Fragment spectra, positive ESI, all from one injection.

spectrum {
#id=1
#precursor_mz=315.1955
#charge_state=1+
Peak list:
[55.055,31] = C4H7+ | [56.966,35] | [67.055,26] = C5H7+ | [69.071,25] = C5H9+ | [79.055,29] = C6H7+ | [81.071,30] = C6H9+
[83.050,17] = C5H7O+ | [83.086,51] = C6H11+ | [91.055,41] = C7H7+ | [95.086,37] = C7H11+ | [105.070,48] = C8H9+ | [107.086,20] = C8H11+
[109.101,24] = C8H13+ | [119.086,29] = C9H11+ loss of C11H16O3 | [121.101,25] = C9H13+ loss of C11H14O3 | [129.070,38] = C10H9+ loss of C10H18O3 | [131.085,18] = C10H11+ loss of C10H16O3 | [133.065,20] = C9H9O+ loss of C11H18O2
[133.101,20] = C10H13+ loss of C10H14O3 | [135.080,90] = C9H11O+ loss of C11H16O2 | [137.096,23] = C9H13O+ loss of C11H14O2 | [143.085,39] = C11H11+ loss of C9H16O3 | [147.081,195] = C10H11O+ loss of C10H16O2 | [149.096,17] = C10H13O+ loss of C10H14O2
[161.096,376] = C11H13O+ loss of C9H14O2 | [163.112,19] = C11H15O+ loss of C9H12O2 | [173.096,17] = C12H13O+ loss of C8H14O2 | [185.096,21] = C13H13O+ loss of C7H14O2 | [187.112,17] = C13H15O+ loss of C7H12O2 | [189.091,26] = C12H13O2+ loss of C8H14O
[199.112,19] = C14H15O+ loss of C6H12O2 | [200.119,20] | [217.087,22] = C13H13O3+ loss of C7H14 | [231.138,25] = C15H19O2+ loss of C5H8O | [257.154,28] = C17H21O2+ loss of C3H6O | [315.195,999] = precursor
}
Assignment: The ion is C20H27O3+. Estimated probability 1.00. CE 27.5.

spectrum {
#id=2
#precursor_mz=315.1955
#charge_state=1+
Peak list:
[55.055,25] = C4H7+ | [56.966,34] | [67.055,32] = C5H7+ | [69.071,24] = C5H9+ | [71.050,13] = C4H7O+ | [79.055,26] = C6H7+
[81.070,26] = C6H9+ | [83.086,24] = C6H11+ | [91.055,25] = C7H7+ | [93.070,27] = C7H9+ | [95.050,18] = C6H7O+ | [95.086,28] = C7H11+
[97.065,13] = C6H9O+ | [105.070,39] = C8H9+ | [107.086,17] = C8H11+ | [109.102,16] = C8H13+ | [116.986,15] | [119.086,24] = C9H11+ loss of C11H16O3
[121.101,24] = C9H13+ loss of C11H14O3 | [128.062,15] | [129.070,29] = C10H9+ loss of C10H18O3 | [133.065,17] = C9H9O+ loss of C11H18O2 | [133.101,19] = C10H13+ loss of C10H14O3 | [134.996,16]
[135.081,85] = C9H11O+ loss of C11H16O2 | [143.085,29] = C11H11+ loss of C9H16O3 | [145.065,16] = C10H9O+ loss of C10H18O2 | [147.080,143] = C10H11O+ loss of C10H16O2 | [161.096,260] = C11H13O+ loss of C9H14O2 | [173.096,15] = C12H13O+ loss of C8H14O2
[185.096,18] = C13H13O+ loss of C7H14O2 | [187.111,15] = C13H15O+ loss of C7H12O2 | [198.104,14] | [200.119,22] | [242.161,18] | [315.195,999] = precursor
}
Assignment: The ion is C20H27O3+. Estimated probability 1.00. CE 27.5.

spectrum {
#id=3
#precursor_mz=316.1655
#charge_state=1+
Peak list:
[86.097,93] | [95.050,571] = C6H7O+ | [96.081,48] = C6H10N+ | [97.089,44] | [108.081,126] | [114.092,780] = C6H12NO+
[121.065,589] = C8H9O+ loss of C9H13N3O2 | [129.045,56] = C8H5N2+ loss of C9H17NO3 | [134.097,63] = C9H12N+ loss of C8H10N2O3 | [147.055,61] = C8H7N2O+ loss of C9H15NO2 | [152.107,999] = C9H14NO+ loss of C8H8N2O2 | [159.055,104] = C9H7N2O+ loss of C8H15NO2
[177.066,80] | [187.050,86] = C10H7N2O2+ loss of C7H15NO | [298.155,660] = C17H20N3O2+ loss of H2O | [316.165,120] = precursor
}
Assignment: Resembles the [M+H]+ spectrum of Febrifugine (O=C(CC1NCCCC1O)Cn1cnc2ccccc2c1=O, m/z 302.1499); the precursor differs by +CH2. Ion C17H22N3O3+, neutral C17H21N3O3. Treat the relationship as a lead only. CE 27.5.

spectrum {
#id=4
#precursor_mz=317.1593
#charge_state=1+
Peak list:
[55.019,57] = C3H3O+ | [55.055,87] = C4H7+ | [56.966,47] | [57.034,162] = C3H5O+ | [67.055,355] = C5H7+ | [69.071,54] = C5H9+
[79.055,112] = C6H7+ | [81.071,209] = C6H9+ | [83.050,69] = C5H7O+ | [85.066,52] = C5H9O+ | [91.055,562] = C7H7+ | [93.070,144] = C7H9+
[95.050,80] = C6H7O+ | [95.086,74] = C7H11+ | [97.065,47] = C6H9O+ | [105.070,413] = C8H9+ | [107.086,206] = C8H11+ | [109.065,59] = C7H9O+
[109.102,413] = C8H13+ | [117.070,81] = C9H9+ | [119.086,149] = C9H11+ loss of C6H14O7 | [121.101,39] | [123.117,54] = C9H15+ loss of C6H10O7 | [128.062,50]
[131.086,41] = C10H11+ loss of C5H14O7 | [133.101,999] = C10H13+ loss of C5H12O7 | [134.105,42] | [137.096,49] = C9H13O+ loss of C6H12O6 | [143.086,87] = C11H11+ loss of C4H14O7 | [151.112,559] = C10H15O+ loss of C5H10O6
[161.096,299] = C11H13O+ loss of C4H12O6 | [169.123,142] = C10H17O2+ loss of C5H8O5 | [179.107,361] = C11H15O2+ loss of C4H10O5 | [197.118,87] = C11H17O3+ loss of C4H8O4 | [215.128,376] = C11H19O4+ loss of C4H6O3 | [317.155,349]
}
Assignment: Likely formula C15H24O7 ([M+H]+, ion C15H25O7+). Estimated probability 0.84. CE 27.5.

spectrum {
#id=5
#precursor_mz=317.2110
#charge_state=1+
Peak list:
[55.055,204] = C4H7+ | [57.071,97] = C4H9+ | [67.055,532] = C5H7+ | [69.070,80] = C5H9+ | [79.055,125] = C6H7+ | [81.071,318] = C6H9+
[91.055,222] = C7H7+ | [93.070,176] = C7H9+ | [95.050,343] = C6H7O+ | [95.086,218] = C7H11+ | [97.065,94] = C6H9O+ | [105.070,173] = C8H9+
[107.086,448] = C8H11+ | [109.065,235] = C7H9O+ | [109.102,949] = C8H13+ | [119.086,671] = C9H11+ loss of C11H18O3 | [121.065,65] = C8H9O+ loss of C12H20O2 | [121.101,88] = C9H13+ loss of C11H16O3
[123.081,305] = C8H11O+ loss of C12H18O2 | [131.085,81] = C10H11+ loss of C10H18O3 | [133.101,117] = C10H13+ loss of C10H16O3 | [135.081,121] = C9H11O+ loss of C11H18O2 | [137.096,652] = C9H13O+ loss of C11H16O2 | [145.101,113] = C11H13+ loss of C9H16O3
[147.080,67] = C10H11O+ loss of C10H18O2 | [149.096,66] = C10H13O+ loss of C10H16O2 | [151.075,693] = C9H11O2+ loss of C11H18O | [159.117,88] = C12H15+ loss of C8H14O3 | [161.096,130] = C11H13O+ loss of C9H16O2 | [165.091,69] = C10H13O2+ loss of C10H16O
[171.117,77] = C13H15+ loss of C7H14O3 | [189.127,254] = C13H17O+ loss of C7H12O2 | [207.138,310] = C13H19O2+ loss of C7H10O | [243.139,124] = C16H19O2+ loss of C4H10O | [299.201,152] = C20H27O2+ loss of H2O | [317.211,999] = precursor
}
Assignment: Likely formula C20H28O3 ([M+H]+, ion C20H29O3+). Estimated probability 0.79. CE 27.5.
Chance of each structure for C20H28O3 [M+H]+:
  hydroxyretinoate, CC(C=CC1=C(C)C(O)CCC1(C)C)=CC=CC(C)=CC(=O)O 0.18
  CC(C=CC1=C(C)C(=O)C(O)CC1(C)C)=CC=CC(C)=CCO 0.07
  CC(C=CC=C(C)C=CC(=O)C1(C)CC(O)CC1(C)C)=CC=O 0.05
  CC(C=CC=C(C)C=CC12OC1(C)CC(O)CC2(C)C)=CC=O (in silico) 0.03
  not listed 0.67

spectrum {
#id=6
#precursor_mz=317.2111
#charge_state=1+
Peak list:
[56.966,9] | [67.055,14] = C5H7+ | [69.071,14] = C5H9+ | [79.055,11] = C6H7+ | [81.071,15] = C6H9+ | [91.055,12] = C7H7+
[93.070,10] = C7H9+ | [95.086,25] = C7H11+ | [97.065,15] = C6H9O+ | [105.070,13] = C8H9+ | [107.086,12] = C8H11+ | [109.102,18] = C8H13+
[111.081,11] = C7H11O+ | [119.086,12] = C9H11+ loss of C11H18O3 | [121.102,23] = C9H13+ loss of C11H16O3 | [133.065,16] = C9H9O+ loss of C11H20O2 | [145.065,15] = C10H9O+ loss of C10H20O2 | [147.081,43] = C10H11O+ loss of C10H18O2
[159.081,29] = C11H11O+ loss of C9H18O2 | [161.060,20] = C10H9O2+ loss of C10H20O | [161.096,21] = C11H13O+ loss of C9H16O2 | [163.075,72] = C10H11O2+ loss of C10H18O | [163.112,11] = C11H15O+ loss of C9H14O2 | [171.080,67] = C12H11O+ loss of C8H18O2
[173.096,24] = C12H13O+ loss of C8H16O2 | [175.112,14] = C12H15O+ loss of C8H14O2 | [197.096,17] | [198.104,16] = C14H14O+• | [203.106,40] = C13H15O2+ loss of C7H14O | [205.122,12] = C13H17O2+ loss of C7H12O
[213.127,160] = C15H17O+ loss of C5H12O2 | [215.143,12] = C15H19O+ loss of C5H10O2 | [227.143,12] = C16H19O+ loss of C4H10O2 | [239.144,15] = C17H19O+ loss of C3H10O2 | [275.164,97] = C17H23O3+ loss of C3H6 | [317.211,999] = precursor
}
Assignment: Likely formula C20H28O3 ([M+H]+, ion C20H29O3+). Estimated probability 0.97. CE 27.5.

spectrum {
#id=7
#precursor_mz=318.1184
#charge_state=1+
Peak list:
[56.966,37] | [85.029,55] = C4H5O2+ | [98.976,31] | [110.060,60] = C6H8NO+ | [138.055,999] = C7H8NO2+ loss of C6H12O6 | [156.066,480] = C7H10NO3+ loss of C6H10O5
}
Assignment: Likely formula C13H19NO8 ([M+H]+, ion C13H20NO8+). Estimated probability 0.98. CE 27.5.
Chance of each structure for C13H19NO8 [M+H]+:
  CC1=CC(=O)N(CCOC2OC(CO)C(O)C(O)C2O)C1=O (in silico) 0.15
  not listed 0.85

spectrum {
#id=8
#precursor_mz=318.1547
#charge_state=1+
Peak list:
[69.034,39] | [85.029,78] = C4H5O2+ | [86.097,52] = C5H12N+ | [96.045,33] | [100.076,35] | [110.060,49] = C6H8NO+
[110.097,35] | [121.065,33] | [126.092,97] = C7H12NO+ loss of C7H12O6 | [138.091,248] = C8H12NO+ loss of C6H12O6 | [156.102,999] = C8H14NO2+ loss of C6H10O5 | [173.129,45]
[301.117,38]
}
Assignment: Likely formula C14H23NO7 ([M+H]+, ion C14H24NO7+). Estimated probability 0.97. CE 27.5.

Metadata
Source given for the study: Hydrangea macrophylla
Acquired on: Q Exactive
Study: Reference metabolome of Hydrangea macrophylla, several tissues, redundant spectra removed
